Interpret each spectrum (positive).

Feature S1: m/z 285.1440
pico m/z 195.1121, int. 2 "C10H15N2O2+ loss of C3H6O3"
pico m/z 197.0916, int. 17 "C9H13N2O3+ loss of C4H8O2"
pico m/z 222.0763, int. 3 "C11H12NO4+ loss of C2H9NO"
pico m/z 225.1239, int. 3 "C11H17N2O3+ loss of C2H4O2"
pico m/z 226.1275, int. 6
pico m/z 239.1036, int. 4
pico m/z 239.1395, int. 2 "C12H19N2O3+ loss of CH2O2"
pico m/z 240.1318, int. 2
pico m/z 241.0811, int. 9 "C10H13N2O5+ loss of C3H8"
pico m/z 250.0711, int. 2
pico m/z 267.0963, int. 3
pico m/z 267.1338, int. 5 "C13H19N2O4+ loss of H2O"
pico m/z 270.1204, int. 10 "C12H18N2O5+•"
pico m/z 285.1451, int. 100 "C13H21N2O5+ precursor"
Annotation: C13H21N2O5+; most likely C13H20N2O5 as [M+H]+. No structure assigned. (p = 0.95). RT 60 s.
Ranked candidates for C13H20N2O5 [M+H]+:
  Palythene, CC=CNC1=C(OC)C(=NCC(=O)O)CC(O)(CO)C1, p=0.31
  none of these, p=0.69

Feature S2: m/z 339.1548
pico m/z 152.0702, int. 7 "C8H10NO2+"
pico m/z 164.0703, int. 6 "C9H10NO2+"
pico m/z 226.0825, int. 9 "C11H14O5+•"
pico m/z 275.0929, int. 6
pico m/z 276.1225, int. 7 "C15H18NO4+ loss of CH5NO2"
pico m/z 293.1085, int. 6
pico m/z 303.0935, int. 7
pico m/z 303.1305, int. 13
pico m/z 304.1184, int. 7 "C16H18NO5+ loss of H2O + NH3"
pico m/z 307.1281, int. 9 "C15H19N2O5+ loss of CH4O"
pico m/z 321.1056, int. 23
pico m/z 321.1440, int. 38 "C16H21N2O5+ loss of H2O"
pico m/z 322.1310, int. 16
pico m/z 339.1565, int. 100 "C16H23N2O6+ precursor"
Annotation: The ion is C16H23N2O6+. (p = 0.94). RT 158 s.
Ranked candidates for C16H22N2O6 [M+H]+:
  Pyriferine b, C=C1CCC(OC)C(=O)C1=C(O)C1(C)NC(=O)CCC(N)C(=O)O1, p=0.13
  none of these, p=0.87

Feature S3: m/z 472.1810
pico m/z 241.1218, int. 25 "C16H17O2+"
pico m/z 327.1217, int. 31 "C19H19O5+"
pico m/z 329.1381, int. 26 "C19H21O5+"
pico m/z 331.1169, int. 25 "C18H19O6+"
pico m/z 345.1336, int. 38 "C19H21O6+"
pico m/z 355.1169, int. 45 "C20H19O6+"
pico m/z 355.1547, int. 26
pico m/z 373.1278, int. 67 "C20H21O7+ loss of CH9NO4"
pico m/z 391.1407, int. 65
pico m/z 401.1176, int. 56
pico m/z 409.1508, int. 25
pico m/z 419.1311, int. 82
pico m/z 437.1447, int. 100 "C21H25O10+ loss of H2O + NH3"
pico m/z 455.1593, int. 26
Annotation: C21H30NO11+; most likely C21H26O11 as [M+NH4]+. No structure assigned. (p = 0.96). RT 207 s.

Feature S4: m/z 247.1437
pico m/z 93.0695, int. 2
pico m/z 119.0853, int. 2
pico m/z 159.1163, int. 2
pico m/z 165.0905, int. 2
pico m/z 173.0947, int. 2
pico m/z 183.1011, int. 2
pico m/z 186.1150, int. 2
pico m/z 201.0903, int. 2 "C13H13O2+ loss of CH6N2"
pico m/z 201.1390, int. 14 "C13H17N2+ loss of CH2O2"
pico m/z 202.0855, int. 2
pico m/z 203.1540, int. 6 "C13H19N2+ loss of CO2"
pico m/z 229.1010, int. 5
pico m/z 229.1333, int. 55 "C14H17N2O+ loss of H2O"
pico m/z 247.1442, int. 100 "C14H19N2O2+ precursor"
Annotation: The ion is C14H19N2O2+. (p = 1.00). RT 216 s.

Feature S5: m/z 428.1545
pico m/z 283.1317, int. 29 "C18H19O3+"
pico m/z 301.1064, int. 28 "C17H17O5+"
pico m/z 301.1426, int. 27 "C18H21O4+"
pico m/z 329.1011, int. 47 "C18H17O6+ loss of CH9NO4"
pico m/z 329.1380, int. 57
pico m/z 347.1116, int. 62 "C18H19O7+ loss of CH7NO3"
pico m/z 347.1494, int. 52
pico m/z 357.1332, int. 48
pico m/z 365.1202, int. 36
pico m/z 375.1058, int. 59 "C19H19O8+ loss of 2 H2O + NH3"
pico m/z 375.1440, int. 82
pico m/z 393.1167, int. 100 "C19H21O9+ loss of H2O + NH3"
pico m/z 393.1555, int. 79
pico m/z 411.1202, int. 56
Annotation: C19H26NO10+; most likely C19H22O10 as [M+NH4]+. No structure assigned. (p = 0.91). RT 220 s.

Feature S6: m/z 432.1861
pico m/z 95.0489, int. 26 "C6H7O+"
pico m/z 273.1113, int. 24 "C16H17O4+"
pico m/z 287.1267, int. 37 "C17H19O4+"
pico m/z 291.1215, int. 24 "C16H19O5+"
pico m/z 305.1372, int. 35 "C17H21O5+"
pico m/z 315.1212, int. 43 "C18H19O5+"
pico m/z 333.1321, int. 65 "C18H21O6+ loss of CH9NO4"
pico m/z 351.1429, int. 80 "C18H23O7+ loss of CH7NO3"
pico m/z 361.1270, int. 61 "C19H21O7+ loss of H9NO3"
pico m/z 361.1651, int. 24
pico m/z 369.1543, int. 24 "C18H25O8+ loss of CH5NO2"
pico m/z 379.1373, int. 100 "C19H23O8+ loss of 2 H2O + NH3"
pico m/z 379.1759, int. 26
pico m/z 397.1482, int. 72 "C19H25O9+ loss of H2O + NH3"
Annotation: C19H30NO10+; most likely C19H26O10 as [M+NH4]+. No structure assigned. (p = 0.96). RT 260 s.

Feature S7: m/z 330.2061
pico m/z 203.1064, int. 4 "C13H15O2+"
pico m/z 218.1536, int. 5 "C14H20NO+"
pico m/z 221.1162, int. 4 "C13H17O3+"
pico m/z 229.1822, int. 6 "C16H23N+•"
pico m/z 231.1014, int. 6 "C14H15O3+ loss of C6H13N"
pico m/z 249.1119, int. 10
pico m/z 267.1219, int. 9
pico m/z 277.1066, int. 10
pico m/z 277.1426, int. 7
pico m/z 286.2157, int. 25 "C19H28NO+ loss of CO2"
pico m/z 295.1169, int. 17
pico m/z 295.1528, int. 8
pico m/z 313.1274, int. 9
pico m/z 330.2060, int. 100 "C20H28NO3+ precursor"
Annotation: The ion is C20H28NO3+. (p = 0.91). RT 277 s.

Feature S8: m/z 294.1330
pico m/z 87.0440, int. 100 "C4H7O2+"
pico m/z 105.0544, int. 37 "C4H9O3+"
pico m/z 138.0911, int. 10 "C8H12NO+"
pico m/z 150.0910, int. 29 "C9H12NO+"
pico m/z 155.0700, int. 34 "C8H11O3+"
pico m/z 173.0806, int. 32 "C8H13O4+"
pico m/z 191.0910, int. 24 "C8H15O5+"
pico m/z 202.1219, int. 6 "C13H16NO+ loss of C2H4O4"
pico m/z 230.1168, int. 9 "C14H16NO2+ loss of CH2O2 + H2O"
pico m/z 248.1269, int. 9 "C14H18NO3+ loss of CH2O2"
pico m/z 258.1118, int. 31 "C15H16NO3+ loss of 2 H2O"
pico m/z 276.1222, int. 55 "C15H18NO4+ loss of H2O"
pico m/z 276.1588, int. 7
pico m/z 294.1335, int. 66 "C15H20NO5+ precursor"
Annotation: C15H20NO5+; most likely C15H19NO5 as [M+H]+. No structure assigned. (p = 0.72). RT 295 s.

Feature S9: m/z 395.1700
pico m/z 109.0645, int. 28 "C7H9O+"
pico m/z 253.1227, int. 27 "C17H17O2+"
pico m/z 267.1375, int. 31 "C18H19O2+"
pico m/z 271.1322, int. 28 "C17H19O3+"
pico m/z 285.1478, int. 37 "C18H21O3+"
pico m/z 313.1425, int. 55 "C19H21O4+ loss of CH6O4"
pico m/z 331.1533, int. 55 "C19H23O5+ loss of CH2O2 + H2O"
pico m/z 341.1382, int. 31 "C20H21O5+ loss of 3 H2O"
pico m/z 349.1647, int. 28 "C19H25O6+ loss of CH2O2"
pico m/z 359.1492, int. 53 "C20H23O6+ loss of 2 H2O"
pico m/z 360.1485, int. 30
pico m/z 377.1586, int. 78 "C20H25O7+ loss of H2O"
pico m/z 378.1547, int. 26
pico m/z 395.1657, int. 100 "C20H27O8+ precursor"
Annotation: The ion is C20H27O8+. (p = 1.00). RT 301 s.

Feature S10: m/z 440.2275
pico m/z 313.1427, int. 35 "C19H21O4+"
pico m/z 331.1526, int. 33 "C19H23O5+"
pico m/z 341.1374, int. 39 "C20H21O5+ loss of C2H13NO3"
pico m/z 341.1741, int. 50 "C21H25O4+ loss of CH9NO4"
pico m/z 359.1475, int. 46 "C20H23O6+ loss of C2H11NO2"
pico m/z 359.1852, int. 61 "C21H27O5+ loss of CH7NO3"
pico m/z 369.1692, int. 48 "C22H25O5+ loss of H9NO3"
pico m/z 377.1560, int. 51
pico m/z 387.1411, int. 45
pico m/z 387.1800, int. 88 "C22H27O6+ loss of 2 H2O + NH3"
pico m/z 405.1520, int. 94
pico m/z 405.1916, int. 100 "C22H29O7+ loss of H2O + NH3"
pico m/z 423.1548, int. 63
pico m/z 423.2045, int. 37
Annotation: C22H34NO8+; most likely C22H30O8 as [M+NH4]+. No structure assigned. (p = 0.90). RT 350 s.

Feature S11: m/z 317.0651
pico m/z 107.0853, int. 1
pico m/z 145.1008, int. 1
pico m/z 171.1165, int. 1
pico m/z 186.0157, int. 2
pico m/z 229.1349, int. 4
pico m/z 257.1275, int. 2
pico m/z 271.1389, int. 2
pico m/z 271.1669, int. 1
pico m/z 282.1418, int. 1
pico m/z 289.1546, int. 2
pico m/z 299.1349, int. 2
pico m/z 299.1640, int. 2
pico m/z 302.0410, int. 89 "C15H10O7+•"
pico m/z 317.0648, int. 100 "C16H13O7+ precursor"
Annotation: The ion is C16H13O7+. (p = 1.00). RT 353 s.

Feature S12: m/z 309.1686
pico m/z 93.0698, int. 7 "C7H9+"
pico m/z 119.0852, int. 8 "C9H11+"
pico m/z 121.0645, int. 100 "C8H9O+"
pico m/z 133.1008, int. 6
pico m/z 145.1009, int. 6
pico m/z 159.1166, int. 6 "C12H15+"
pico m/z 165.0903, int. 7 "C10H13O2+"
pico m/z 189.0902, int. 6 "C12H13O2+"
pico m/z 245.1170, int. 5 "C15H17O3+ loss of C2H8O2"
pico m/z 245.1533, int. 9 "C16H21O2+ loss of CH2O2 + H2O"
pico m/z 263.1633, int. 6 "C16H23O3+ loss of CH2O2"
pico m/z 273.1469, int. 8
pico m/z 291.1574, int. 11
pico m/z 309.1659, int. 40 "C17H25O5+ precursor"
Annotation: The ion is C17H25O5+. (p = 1.00). RT 377 s.

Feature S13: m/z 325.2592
pico m/z 83.0491, int. 27 "C5H7O+"
pico m/z 96.0806, int. 5 "C6H10N+"
pico m/z 152.1431, int. 27 "C10H18N+"
pico m/z 170.1536, int. 14 "C10H20NO+"
pico m/z 212.1753, int. 21 "C11H22N3O+"
pico m/z 226.1910, int. 28 "C12H24N3O+ loss of C5H9NO"
pico m/z 234.1850, int. 5 "C15H24NO+ loss of C2H9N3O"
pico m/z 251.2112, int. 25 "C15H27N2O+ loss of C2H6N2O"
pico m/z 252.1950, int. 11 "C15H26NO2+ loss of C2H7N3"
pico m/z 277.1901, int. 4
pico m/z 294.2165, int. 5 "C16H28N3O2+ loss of CH5N"
pico m/z 307.1523, int. 3
pico m/z 308.2317, int. 7 "C17H30N3O2+ loss of NH3"
pico m/z 325.2589, int. 100 "C17H33N4O2+ precursor"
Annotation: Best formula C17H32N4O2 as [M+H]+; not identified further. RT 389 s.

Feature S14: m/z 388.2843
pico m/z 95.0855, int. 6 "C7H11+"
pico m/z 105.0699, int. 5 "C8H9+"
pico m/z 107.0852, int. 7 "C8H11+"
pico m/z 135.0805, int. 5 "C9H11O+"
pico m/z 289.1429, int. 6
pico m/z 289.1798, int. 6 "C18H25O3+ loss of C6H13N"
pico m/z 307.1540, int. 8
pico m/z 335.1845, int. 10
pico m/z 342.2785, int. 51 "C23H36NO+ loss of CH2O2"
pico m/z 347.1449, int. 8
pico m/z 347.1835, int. 6
pico m/z 353.1595, int. 10
pico m/z 370.1685, int. 5
pico m/z 388.2856, int. 100 "C24H38NO3+ precursor"
Annotation: The ion is C24H38NO3+. (p = 0.96). RT 406 s.

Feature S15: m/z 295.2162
pico m/z 91.0540, int. 10 "C7H7+"
pico m/z 117.0696, int. 10 "C9H9+"
pico m/z 119.0852, int. 3 "C9H11+"
pico m/z 121.1011, int. 4 "C9H13+"
pico m/z 133.1007, int. 3
pico m/z 148.1117, int. 16 "C10H14N+"
pico m/z 175.1114, int. 3
pico m/z 202.1460, int. 6 "C13H18N2+•"
pico m/z 217.1220, int. 3
pico m/z 231.1375, int. 6
pico m/z 249.1481, int. 4
pico m/z 259.1322, int. 4
pico m/z 277.1427, int. 7
pico m/z 295.2159, int. 100 "C20H27N2+ precursor"
Annotation: The ion is C20H27N2+. (p = 0.99). RT 407 s.

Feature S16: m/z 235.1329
pico m/z 107.0855, int. 5 "C8H11+"
pico m/z 109.0283, int. 5
pico m/z 119.0853, int. 6 "C9H11+"
pico m/z 133.1010, int. 6
pico m/z 147.1166, int. 6 "C11H15+ loss of C3H4O3"
pico m/z 151.0752, int. 14 "C9H11O2+ loss of C5H8O"
pico m/z 161.0961, int. 5 "C11H13O+ loss of C3H6O2"
pico m/z 175.1116, int. 10 "C12H15O+ loss of C2H4O2"
pico m/z 177.0908, int. 60 "C11H13O2+ loss of C3H6O"
pico m/z 189.1270, int. 8 "C13H17O+ loss of CH2O2"
pico m/z 193.1217, int. 8
pico m/z 217.1225, int. 12 "C14H17O2+ loss of H2O"
pico m/z 217.1576, int. 5
pico m/z 235.1325, int. 100 "C14H19O3+ precursor"
Annotation: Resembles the [M+H-2H2O]+ spectrum of Dihydroartemisinin (CC1CCC2C(C)C(O)OC3OC4(C)CCC1C32OO4, m/z 249.1485); the precursor differs by -CH2. (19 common, 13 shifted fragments) Ion formula C14H19O3+. Treat the relationship as a lead only. RT 428 s.

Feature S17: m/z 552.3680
pico m/z 81.0700, int. 3 "C6H9+"
pico m/z 87.0440, int. 14 "C4H7O2+"
pico m/z 93.0698, int. 5 "C7H9+"
pico m/z 95.0854, int. 3 "C7H11+"
pico m/z 105.0697, int. 4 "C8H9+"
pico m/z 107.0854, int. 4 "C8H11+"
pico m/z 110.0962, int. 3 "C7H12N+"
pico m/z 111.0803, int. 11 "C7H11O+"
pico m/z 119.0855, int. 5 "C9H11+"
pico m/z 128.1068, int. 7 "C7H14NO+"
pico m/z 145.1010, int. 4
pico m/z 159.1166, int. 5 "C12H15+"
pico m/z 534.3609, int. 5
pico m/z 552.3679, int. 100 "C34H50NO5+ precursor"
Annotation: Formula only (level 4): ion C34H50NO5+; adduct uncertain. RT 430 s.

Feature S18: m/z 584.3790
pico m/z 88.0393, int. 10 "C3H6NO2+"
pico m/z 105.0699, int. 7 "C8H9+"
pico m/z 107.0855, int. 11 "C8H11+"
pico m/z 119.0853, int. 6 "C9H11+"
pico m/z 121.1011, int. 7 "C9H13+"
pico m/z 161.0961, int. 9 "C11H13O+"
pico m/z 187.1113, int. 7 "C13H15O+"
pico m/z 201.1273, int. 12 "C14H17O+"
pico m/z 466.3158, int. 8 "C26H44NO6+"
pico m/z 512.3357, int. 16 "C31H46NO5+ loss of H8O4"
pico m/z 530.3472, int. 29 "C31H48NO6+ loss of 3 H2O"
pico m/z 548.3585, int. 32 "C31H50NO7+ loss of 2 H2O"
pico m/z 566.3682, int. 100 "C31H52NO8+ loss of H2O"
pico m/z 584.3826, int. 38 "C31H54NO9+ precursor"
Annotation: C31H54NO9+; most likely C31H53NO9 as [M+H]+. No structure assigned. (p = 0.71). RT 440 s.

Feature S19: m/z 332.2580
pico m/z 81.0701, int. 4 "C6H9+"
pico m/z 93.0700, int. 3 "C7H9+"
pico m/z 95.0854, int. 5 "C7H11+"
pico m/z 107.0854, int. 9 "C8H11+"
pico m/z 109.1011, int. 7 "C8H13+"
pico m/z 119.0855, int. 3 "C9H11+"
pico m/z 121.1011, int. 4 "C9H13+"
pico m/z 128.0705, int. 4 "C6H10NO2+"
pico m/z 133.1008, int. 3
pico m/z 142.0860, int. 7 "C7H12NO2+"
pico m/z 236.1647, int. 5 "C14H22NO2+ loss of C7H12"
pico m/z 314.1783, int. 3
pico m/z 317.0606, int. 7
pico m/z 332.2576, int. 100 "C21H34NO2+ precursor"
Annotation: The ion is C21H34NO2+. (p = 0.99). RT 443 s.

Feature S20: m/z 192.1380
pico m/z 91.0541, int. 1
pico m/z 93.0698, int. 1
pico m/z 100.0239, int. 2
pico m/z 100.0757, int. 3 "C5H10NO+ loss of C7H8"
pico m/z 105.0697, int. 1
pico m/z 110.0083, int. 1
pico m/z 119.0490, int. 63 "C8H7O+ loss of C4H11N"
pico m/z 128.0191, int. 12
pico m/z 133.0646, int. 2
pico m/z 134.1044, int. 1
pico m/z 146.0295, int. 2
pico m/z 151.0357, int. 1
pico m/z 164.1429, int. 1
pico m/z 192.1379, int. 100 "C12H18NO+ precursor"
Annotation: The ion is C12H18NO+. (p = 1.00). RT 468 s.
